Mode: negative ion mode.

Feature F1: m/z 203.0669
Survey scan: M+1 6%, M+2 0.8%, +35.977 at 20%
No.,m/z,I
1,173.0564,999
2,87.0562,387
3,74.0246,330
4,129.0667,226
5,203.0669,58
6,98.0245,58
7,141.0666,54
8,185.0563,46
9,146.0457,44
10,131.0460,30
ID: Ion formula C7H11N2O5-; adduct and structure open. Class: Carboxylic acids and derivatives. tR 0.7 min. CE 30.
Peak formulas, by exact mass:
- 203.0669 = precursor
- 185.0563 = C7H9N2O4- (loss of H2O)
- 173.0564 = C6H9N2O4- (loss of CH2O)
- 146.0457 = C5H8NO4- (loss of C2H3NO)
- 141.0666 = C6H9N2O2- (loss of CH2O3)
- 129.0667 = C5H9N2O2- (loss of C2H2O3)
- 98.0245 = C4H4NO2- (loss of C3H7NO3)
- 87.0562 = C3H7N2O- (loss of C4H4O4)
- 74.0246 = C2H4NO2- (loss of C5H7NO3)

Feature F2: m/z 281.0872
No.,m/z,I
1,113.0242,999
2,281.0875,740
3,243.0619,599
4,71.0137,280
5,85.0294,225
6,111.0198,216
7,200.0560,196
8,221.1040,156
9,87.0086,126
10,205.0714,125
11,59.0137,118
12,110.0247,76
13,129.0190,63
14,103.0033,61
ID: Ion C10H17O9-, likely [M-H]- of C10H18O9; structure open. tR 0.7 min. CE 30.
Peak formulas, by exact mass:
- 281.0875 = precursor
- 205.0714 = C8H13O6- (loss of C2H4O3)
- 129.0190 = C5H5O4- (loss of C5H12O5)
- 113.0242 = C5H5O3- (loss of C5H12O6)
- 103.0033 = C3H3O4- (loss of C7H14O5)
- 87.0086 = C3H3O3- (loss of C7H14O6)
- 85.0294 = C4H5O2- (loss of C6H12O7)
- 71.0137 = C3H3O2-
- 59.0137 = C2H3O2-

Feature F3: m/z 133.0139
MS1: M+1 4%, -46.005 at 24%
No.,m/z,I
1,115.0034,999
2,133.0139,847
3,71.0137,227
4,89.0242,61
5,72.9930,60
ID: Ion formula C4H5O5-; adduct and structure open. Class: Hydroxy acids and derivatives. May be an in-source fragment. tR 0.7 min. CE 30.
Peak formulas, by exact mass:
- 133.0139 = precursor
- 115.0034 = C4H3O4- (loss of H2O)
- 89.0242 = C3H5O3- (loss of CO2)
- 72.9930 = C2HO3- (loss of C2H4O2)
- 71.0137 = C3H3O2- (loss of CH2O3)

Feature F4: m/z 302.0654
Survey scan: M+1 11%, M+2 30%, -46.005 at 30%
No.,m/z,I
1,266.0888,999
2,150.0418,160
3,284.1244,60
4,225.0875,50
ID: Ion formula C10H13ClN5O4-; adduct and structure open. Class: Purine nucleosides. tR 0.7 min. CE 30.
Peak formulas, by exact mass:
- 266.0888 = C10H12N5O4- (loss of HCl)
- 150.0418 = C5H4N5O- (loss of C5H9ClO3)

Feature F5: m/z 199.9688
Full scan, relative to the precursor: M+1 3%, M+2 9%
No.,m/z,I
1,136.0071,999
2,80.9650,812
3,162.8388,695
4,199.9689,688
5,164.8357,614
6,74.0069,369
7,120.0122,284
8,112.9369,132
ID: Cysteine-S-sulfate, NC(CSS(=O)(=O)O)C(=O)O; C3H7NO5S2, [M-H]-. No standard was run. Class: Carboxylic acids and derivatives. tR 0.7 min. CE 30.
Peak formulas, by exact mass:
- 199.9689 = precursor
- 136.0071 = C3H6NO3S- (loss of O2S)
- 120.0122 = C3H6NO2S- (loss of SO3)
- 112.9369 = HO3S2- (loss of C3H5NO2)
- 80.9650 = HO3S- (loss of C3H5NO2S)
- 74.0069 = C2H4NS- (loss of CH2O5S)
Possible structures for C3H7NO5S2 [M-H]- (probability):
- Cysteine-S-sulfate, NC(CSS(=O)(=O)O)C(=O)O: 0.91
- none of these: 0.09

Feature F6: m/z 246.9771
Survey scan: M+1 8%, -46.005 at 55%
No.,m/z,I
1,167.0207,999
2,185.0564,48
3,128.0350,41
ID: Ion formula C5H3N4O6S-; adduct and structure open. tR 0.7 min. CE 30.
Peak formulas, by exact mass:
- 167.0207 = C5H3N4O3- (loss of SO3)

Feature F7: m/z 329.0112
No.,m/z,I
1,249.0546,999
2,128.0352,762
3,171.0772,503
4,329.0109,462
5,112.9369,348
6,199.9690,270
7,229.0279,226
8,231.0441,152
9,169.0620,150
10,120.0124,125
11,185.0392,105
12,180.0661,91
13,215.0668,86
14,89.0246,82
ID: Ion C8H13N2O8S2-, likely [M-H]- of C8H14N2O8S2; structure open. Class: Carboxylic acids and derivatives. tR 0.8 min. CE 30.
Peak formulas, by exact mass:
- 329.0109 = precursor
- 249.0546 = C8H13N2O5S- (loss of SO3)
- 231.0441 = C8H11N2O4S- (loss of H2O4S)
- 229.0279 = C8H9N2O4S- (loss of H4O4S)
- 215.0668 = C8H11N2O5- (loss of H2O3S2)
- 199.9690 = C3H6NO5S2- (loss of C5H7NO3)
- 185.0392 = C7H9N2O2S- (loss of CH4O6S)
- 171.0772 = C7H11N2O3- (loss of CH2O5S2)
- 169.0620 = C7H9N2O3- (loss of CH4O5S2)
- 128.0352 = C5H6NO3-
- 120.0124 = C3H6NO2S-
- 112.9369 = HO3S2-
- 89.0246 = C3H5O3-
Possible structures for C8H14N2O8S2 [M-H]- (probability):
- NC(CCC(=O)NC(CSS(=O)(=O)O)C(=O)O)C(=O)O (in silico): 0.22
- NC(CSS(=O)(=O)O)C(=O)NC(CCC(=O)O)C(=O)O: 0.03
- none of these: 0.75

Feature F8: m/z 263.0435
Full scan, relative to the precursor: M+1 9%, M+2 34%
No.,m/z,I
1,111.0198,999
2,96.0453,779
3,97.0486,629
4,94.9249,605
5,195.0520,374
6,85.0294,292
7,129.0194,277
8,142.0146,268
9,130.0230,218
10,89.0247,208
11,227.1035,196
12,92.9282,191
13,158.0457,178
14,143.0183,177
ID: Ion C9H12ClN2O5-, likely [M+Cl]- of C9H12N2O5; structure open. tR 0.8 min. CE 30.
Peak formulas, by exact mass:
- 158.0457 = C6H8NO4- (loss of C3H4ClNO)
- 142.0146 = C5H4NO4- (loss of C4H8ClNO)
- 129.0194 = C5H5O4- (loss of C4H7ClN2O)
- 111.0198 = C4H3N2O2- (loss of C5H9ClO3)
- 96.0453 = C5H6NO- (loss of C4H6ClNO4)
- 89.0247 = C3H5O3- (loss of C6H7ClN2O2)
- 85.0294 = C4H5O2- (loss of C5H7ClN2O3)
Possible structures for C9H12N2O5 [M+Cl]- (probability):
- deoxyuridine, O=c1ccn(C2CC(O)C(CO)O2)c(=O)[nH]1: 0.14
- none of these: 0.86

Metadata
Organism or sample type: Mus musculus
Instrument: Thermo Orbitrap Exploris 120
Preparation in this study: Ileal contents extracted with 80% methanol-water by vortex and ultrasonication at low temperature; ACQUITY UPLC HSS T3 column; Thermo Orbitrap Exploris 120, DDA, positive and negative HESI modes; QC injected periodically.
Dose: 12 mg/kg
Extract: 80% methanol-water
Treatment: sodium fluoride (gavage)
Strain: C57BL/6J
Time: 8 weeks
Material: ileal contents
Title: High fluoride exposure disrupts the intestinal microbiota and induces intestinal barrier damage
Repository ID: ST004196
